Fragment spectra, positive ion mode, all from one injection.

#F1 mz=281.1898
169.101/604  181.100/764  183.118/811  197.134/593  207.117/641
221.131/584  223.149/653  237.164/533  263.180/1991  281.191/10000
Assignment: Fragment formulas: 263.180 C20H23+, 183.118 C14H15+. Ion formula C20H25O+; adduct and structure open. Confidence 0.99. Retention time: 9.1 min. Energy setting: 32.

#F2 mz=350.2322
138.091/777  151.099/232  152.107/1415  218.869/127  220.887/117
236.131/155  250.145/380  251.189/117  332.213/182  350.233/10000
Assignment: Main product ions: 250.145 C14H20NO3+, 152.107 C9H14NO+, 138.091 C8H12NO+. Ion formula C20H32NO4+; adduct and structure open. Confidence 0.99. Retention time: 8.8 min. Energy setting: 32.

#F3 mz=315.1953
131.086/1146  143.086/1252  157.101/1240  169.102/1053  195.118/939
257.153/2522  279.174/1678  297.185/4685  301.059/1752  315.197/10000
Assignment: Fragments: 297.185 C20H25O2+, 257.153 C17H21O2+. Ion formula C20H27O3+; adduct and structure open. Confidence 1.00. Retention time: 8.9 min. Energy setting: 32.

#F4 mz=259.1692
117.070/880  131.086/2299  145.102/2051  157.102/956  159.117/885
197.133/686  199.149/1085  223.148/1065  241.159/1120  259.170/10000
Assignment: Assigned ions: 145.102 C11H13+, 131.086 C10H11+. Ion formula C17H23O2+; adduct and structure open. Confidence 1.00. Retention time: 9.0 min. Energy setting: 32.

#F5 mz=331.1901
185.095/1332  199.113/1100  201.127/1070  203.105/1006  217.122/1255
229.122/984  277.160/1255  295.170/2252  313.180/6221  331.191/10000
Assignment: Fragments: 313.180 C20H25O3+, 295.170 C20H23O2+. Ion formula C20H27O4+; adduct and structure open. Confidence 1.00. Retention time: 8.7 min. Energy setting: 32.

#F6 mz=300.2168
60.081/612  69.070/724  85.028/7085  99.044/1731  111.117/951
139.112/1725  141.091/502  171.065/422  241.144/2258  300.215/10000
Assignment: Main product ions: 241.144 C13H21O4+, 139.112 C9H15O+, 111.117 C8H15+, 99.044 C5H7O2+, 85.028 C4H5O2+, 69.070 C5H9+. acylcarnitine; CAR 9:1; C16H29NO4; [M+H]+. Retention time: 9.1 min. Energy setting: 32.

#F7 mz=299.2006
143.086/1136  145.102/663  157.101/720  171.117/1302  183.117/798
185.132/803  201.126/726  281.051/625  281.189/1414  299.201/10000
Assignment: Peaks explained: 281.189 C20H25O+, 171.117 C13H15+. Ion formula C20H27O2+; adduct and structure open. Confidence 1.00. Retention time: 9.2 min. Energy setting: 32.
Structure candidates for C20H30O4 [M+H-2H2O]+, most likely first: Prostaglandin J2, CCCCCC(O)C=CC1C(=O)C=CC1CC=CCCCC(=O)O (0.12); other (0.88)

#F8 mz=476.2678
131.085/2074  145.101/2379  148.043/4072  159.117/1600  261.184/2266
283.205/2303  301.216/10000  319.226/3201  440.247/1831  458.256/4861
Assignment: Assigned ions: 458.256 C23H40NO6S+, 301.216 C20H29O2+, 148.043 C5H10NO2S+. Likely formula C23H41NO7S ([M+H]+, ion C23H42NO7S+). Class: Fatty Acyls. Confidence 0.98. Retention time: 9.2 min. Energy setting: 32.

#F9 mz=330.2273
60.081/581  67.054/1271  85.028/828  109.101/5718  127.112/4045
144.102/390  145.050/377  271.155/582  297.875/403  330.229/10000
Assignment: Fragments: 127.112 C8H15O+, 109.101 C8H13+, 67.054 C5H7+. Likely formula C17H31NO5 ([M+H]+, ion C17H32NO5+). Confidence 0.90. Retention time: 8.9 min. Energy setting: 32.

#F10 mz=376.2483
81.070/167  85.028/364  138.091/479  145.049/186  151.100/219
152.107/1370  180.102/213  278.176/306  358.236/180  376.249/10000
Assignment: Peaks explained: 278.176 C16H24NO3+, 180.102 C10H14NO2+, 152.107 C9H14NO+, 145.049 C6H9O4+, 138.091 C8H12NO+, 85.028 C4H5O2+. Likely formula C22H33NO4 ([M+H]+, ion C22H34NO4+). Confidence 0.74. Retention time: 8.9 min. Energy setting: 32.

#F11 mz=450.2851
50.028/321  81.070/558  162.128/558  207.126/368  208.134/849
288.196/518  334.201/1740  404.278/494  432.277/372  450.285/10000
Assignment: Fragment formulas: 334.201 C19H28NO4+, 208.134 C12H18NO2+, 81.070 C6H9+. Best ion formula, uncertain: C25H40NO6+. Confidence 0.83. Retention time: 9.0 min. Energy setting: 32.

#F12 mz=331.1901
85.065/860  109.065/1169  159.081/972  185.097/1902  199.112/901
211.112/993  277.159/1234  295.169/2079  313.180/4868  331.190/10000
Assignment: Assigned ions: 313.180 C20H25O3+, 295.169 C20H23O2+, 185.097 C13H13O+. Ion formula C20H27O4+; adduct and structure open. Confidence 1.00. Retention time: 9.1 min. Energy setting: 32.

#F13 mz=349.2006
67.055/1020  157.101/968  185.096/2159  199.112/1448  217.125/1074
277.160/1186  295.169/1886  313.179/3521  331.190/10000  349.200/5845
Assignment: Peaks explained: 331.190 C20H27O4+, 313.179 C20H25O3+, 295.169 C20H23O2+, 185.096 C13H13O+. Ion formula C20H29O5+; adduct and structure open. Confidence 1.00. Retention time: 9.0 min. Energy setting: 32.

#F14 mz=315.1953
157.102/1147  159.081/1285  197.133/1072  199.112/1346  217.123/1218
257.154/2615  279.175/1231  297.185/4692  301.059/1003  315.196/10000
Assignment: Fragments: 297.185 C20H25O2+, 257.154 C17H21O2+, 199.112 C14H15O+, 159.081 C11H11O+. Ion formula C20H27O3+; adduct and structure open. Confidence 1.00. Retention time: 9.1 min. Energy setting: 32.

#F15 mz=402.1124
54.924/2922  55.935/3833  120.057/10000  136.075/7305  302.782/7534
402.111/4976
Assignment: Unknown. Retention time: 9.1 min. Energy setting: 32.

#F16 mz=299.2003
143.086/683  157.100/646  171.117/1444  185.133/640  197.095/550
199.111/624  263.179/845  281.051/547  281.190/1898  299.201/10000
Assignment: Assigned ions: 281.190 C20H25O+, 263.179 C20H23+, 171.117 C13H15+, 143.086 C11H11+. Ion formula C20H27O2+; adduct and structure open. Confidence 1.00. Retention time: 9.0 min. Energy setting: 32.

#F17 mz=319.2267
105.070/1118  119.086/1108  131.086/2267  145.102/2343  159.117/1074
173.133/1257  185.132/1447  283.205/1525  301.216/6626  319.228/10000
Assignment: Ion formula C20H31O3+; adduct and structure open. Confidence 1.00. Retention time: 9.2 min. Energy setting: 32.

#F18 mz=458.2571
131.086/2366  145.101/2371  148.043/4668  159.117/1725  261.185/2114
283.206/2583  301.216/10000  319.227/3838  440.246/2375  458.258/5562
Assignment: Fragment formulas: 440.246 C23H38NO5S+, 319.227 C20H31O3+, 301.216 C20H29O2+, 283.206 C20H27O+, 148.043 C5H10NO2S+, 145.101 C11H13+. Ion formula C23H40NO6S+; adduct and structure open. Confidence 0.99. Retention time: 9.2 min. Energy setting: 32.

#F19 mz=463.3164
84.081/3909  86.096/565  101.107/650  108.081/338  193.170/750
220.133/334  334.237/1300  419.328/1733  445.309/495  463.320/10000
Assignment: Fragment formulas: 419.328 C25H43N2O3+, 334.237 C20H32NO3+, 84.081 C5H10N+. Best ion formula, uncertain: C26H43N2O5+. Confidence 0.83. Retention time: 9.0 min. Energy setting: 32.

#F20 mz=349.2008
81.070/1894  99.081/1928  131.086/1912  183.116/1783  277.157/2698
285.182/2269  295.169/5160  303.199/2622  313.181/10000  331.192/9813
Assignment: Main product ions: 331.192 C20H27O4+, 313.181 C20H25O3+, 295.169 C20H23O2+, 99.081 C6H11O+. Ion formula C20H29O5+; adduct and structure open. Class: Prenol lipids. Confidence 0.98. Retention time: 9.1 min. Energy setting: 32.

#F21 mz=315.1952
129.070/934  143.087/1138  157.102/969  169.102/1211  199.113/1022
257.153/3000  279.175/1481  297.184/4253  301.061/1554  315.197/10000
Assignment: Fragments: 297.184 C20H25O2+, 279.175 C20H23O+. Ion formula C20H27O3+; adduct and structure open. Confidence 1.00. Retention time: 9.0 min. Energy setting: 32.

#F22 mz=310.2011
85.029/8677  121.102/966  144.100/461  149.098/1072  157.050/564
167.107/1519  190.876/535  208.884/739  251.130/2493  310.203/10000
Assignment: Main product ions: 167.107 C10H15O2+, 157.050 C7H9O4+, 121.102 C9H13+, 85.029 C4H5O2+. [M+H]+ of CAR 10:3, C17H27NO4 (rule-based lipid annotation). Retention time: 8.7 min. Energy setting: 32.

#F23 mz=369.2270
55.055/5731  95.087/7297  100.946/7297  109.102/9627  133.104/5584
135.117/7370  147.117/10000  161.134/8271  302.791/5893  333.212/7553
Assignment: Fragment formulas: 147.117 C11H15+, 109.102 C8H13+. Ion formula C20H33O6+; adduct and structure open. Confidence 0.93. Retention time: 8.7 min. Energy setting: 32.

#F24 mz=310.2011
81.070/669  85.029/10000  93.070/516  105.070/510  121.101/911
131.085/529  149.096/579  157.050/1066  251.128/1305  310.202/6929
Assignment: Fragments: 251.128 C14H19O4+, 157.050 C7H9O4+, 121.101 C9H13+, 85.029 C4H5O2+. Level 3: CAR 10:3 | C17H27NO4 | [M+H]+. Retention time: 8.9 min. Energy setting: 32.

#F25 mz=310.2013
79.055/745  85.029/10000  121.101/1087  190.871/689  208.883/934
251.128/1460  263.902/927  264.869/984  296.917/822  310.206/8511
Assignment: Main product ions: 251.128 C14H19O4+, 121.101 C9H13+, 85.029 C4H5O2+, 79.055 C6H7+. [M+H]+ of CAR 10:3, C17H27NO4 (rule-based lipid annotation). Retention time: 9.1 min. Energy setting: 32.

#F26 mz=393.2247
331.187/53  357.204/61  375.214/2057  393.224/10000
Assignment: Ion formula C20H34NaO6+; adduct and structure open. Confidence 0.96. Retention time: 8.9 min. Energy setting: 32.
Structure candidates for C20H34O6 [M+Na]+, most likely first: 6-keto-PGF1a, CCCCCC(O)C=CC1C(O)CC(O)C1CC(=O)CCCCC(=O)O (0.36); grayanotoxin III, CC1(O)CC23CC(O)C4(O)C(CC(O)C4(C)C)C(C)(O)C2CCC1C3O (0.06); CC1(O)CC23CC1CCC2C(C)(O)C1CC(O)C(C)(C)C1(O)C(O)C3O (0.06); other (0.52)

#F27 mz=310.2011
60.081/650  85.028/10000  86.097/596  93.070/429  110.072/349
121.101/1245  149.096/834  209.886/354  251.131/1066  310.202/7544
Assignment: Fragment formulas: 149.096 C10H13O+, 121.101 C9H13+, 93.070 C7H9+, 86.097 C5H12N+, 85.028 C4H5O2+, 60.081 C3H10N+. Ion formula C17H28NO4+; adduct and structure open. Class: Fatty Acyls. Confidence 1.00. Retention time: 9.2 min. Energy setting: 32.

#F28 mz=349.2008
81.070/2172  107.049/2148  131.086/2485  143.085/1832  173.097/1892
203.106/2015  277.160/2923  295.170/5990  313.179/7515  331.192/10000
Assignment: Ion formula C20H29O5+; adduct and structure open. Confidence 1.00. Retention time: 8.8 min. Energy setting: 32.

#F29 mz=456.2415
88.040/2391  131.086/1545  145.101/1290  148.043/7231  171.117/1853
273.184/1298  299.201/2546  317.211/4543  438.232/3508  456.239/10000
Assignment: Fragment formulas: 317.211 C20H29O3+, 148.043 C5H10NO2S+. Ion formula C23H38NO6S+; adduct and structure open. Confidence 0.99. Retention time: 9.1 min. Energy setting: 32.

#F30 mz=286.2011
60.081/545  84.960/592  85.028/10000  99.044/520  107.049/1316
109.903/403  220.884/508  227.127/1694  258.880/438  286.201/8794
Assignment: Fragments: 227.127 C12H19O4+, 85.028 C4H5O2+. Ion formula C15H28NO4+; adduct and structure open. Class: Fatty Acyls. Confidence 1.00. Retention time: 8.7 min. Energy setting: 32.

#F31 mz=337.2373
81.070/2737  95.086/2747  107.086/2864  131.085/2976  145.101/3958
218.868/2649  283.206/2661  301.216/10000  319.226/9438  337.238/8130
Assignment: Peaks explained: 301.216 C20H29O2+, 145.101 C11H13+. Ion formula C20H33O4+; adduct and structure open. Confidence 1.00. Retention time: 9.2 min. Energy setting: 32.

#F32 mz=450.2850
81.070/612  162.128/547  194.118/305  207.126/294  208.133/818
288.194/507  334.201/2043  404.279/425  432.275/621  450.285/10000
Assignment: Best ion formula, uncertain: C25H40NO6+. Confidence 0.83. Retention time: 9.1 min. Energy setting: 32.

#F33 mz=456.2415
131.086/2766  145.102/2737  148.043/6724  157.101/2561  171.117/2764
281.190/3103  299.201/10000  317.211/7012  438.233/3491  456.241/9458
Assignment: Peaks explained: 438.233 C23H36NO5S+, 317.211 C20H29O3+, 299.201 C20H27O2+, 148.043 C5H10NO2S+. Ion formula C23H38NO6S+; adduct and structure open. Confidence 0.99. Retention time: 9.0 min. Energy setting: 32.

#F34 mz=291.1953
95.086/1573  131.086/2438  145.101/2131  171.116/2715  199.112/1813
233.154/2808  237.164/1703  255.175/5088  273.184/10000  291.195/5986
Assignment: Fragments: 273.184 C18H25O2+, 255.175 C18H23O+, 233.154 C15H21O2+. Ion formula C18H27O3+; adduct and structure open. Confidence 1.00. Retention time: 9.0 min. Energy setting: 32.
Structure candidates, most likely first: Ecklonialactone A, CCC1OC(=O)CCCCC=CCC=CC2C1CC1OC12 as [M+H]+ (0.33); CCC(O)C=CC1CCC(=O)C1CC=CCCCCC(=O)O as [M+H-H2O]+ (0.05); other (0.62)

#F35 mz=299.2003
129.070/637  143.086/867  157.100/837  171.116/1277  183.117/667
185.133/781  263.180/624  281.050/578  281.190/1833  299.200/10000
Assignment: Fragment formulas: 281.190 C20H25O+, 185.133 C14H17+, 183.117 C14H15+, 143.086 C11H11+. Ion formula C20H27O2+; adduct and structure open. Confidence 1.00. Retention time: 9.1 min. Energy setting: 32.
Structure candidates for C20H30O4 [M+H-2H2O]+, most likely first: Prostaglandin J2, CCCCCC(O)C=CC1C(=O)C=CC1CC=CCCCC(=O)O (0.12); other (0.88)

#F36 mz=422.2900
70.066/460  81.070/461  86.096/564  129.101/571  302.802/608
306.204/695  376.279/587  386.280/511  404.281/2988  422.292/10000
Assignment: Fragment formulas: 404.281 C24H38NO4+, 86.096 C5H12N+, 81.070 C6H9+. Ion formula C24H40NO5+; adduct and structure open. Confidence 0.92. Retention time: 8.7 min. Energy setting: 32.
Structure candidates for C24H39NO5 [M+H]+, most likely first: CCC(C)CC(=O)Oc1ccc(C(O)C(N)C(C)(C)C)cc1OC(=O)CC(C)CC (0.14); COCCNC(C)C1CCC2(O)C3=CC(=O)C4CC(O)C(O)CC4(C)C3CCC12C (0.04); other (0.82)

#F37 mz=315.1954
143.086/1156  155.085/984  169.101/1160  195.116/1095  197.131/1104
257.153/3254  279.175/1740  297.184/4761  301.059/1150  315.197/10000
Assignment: Assigned ions: 297.184 C20H25O2+, 279.175 C20H23O+, 257.153 C17H21O2+, 169.101 C13H13+. Ion formula C20H27O3+; adduct and structure open. Confidence 1.00. Retention time: 9.1 min. Energy setting: 32.

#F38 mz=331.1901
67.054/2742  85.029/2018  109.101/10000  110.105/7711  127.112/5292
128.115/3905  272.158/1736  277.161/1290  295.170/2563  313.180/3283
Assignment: Main product ions: 127.112 C8H15O+, 109.101 C8H13+. Ion formula C20H27O4+; adduct and structure open. Confidence 0.98. Retention time: 8.8 min. Energy setting: 32.

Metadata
Mass spectrometer: Thermo Q Exactive HF-X Orbitrap
Sample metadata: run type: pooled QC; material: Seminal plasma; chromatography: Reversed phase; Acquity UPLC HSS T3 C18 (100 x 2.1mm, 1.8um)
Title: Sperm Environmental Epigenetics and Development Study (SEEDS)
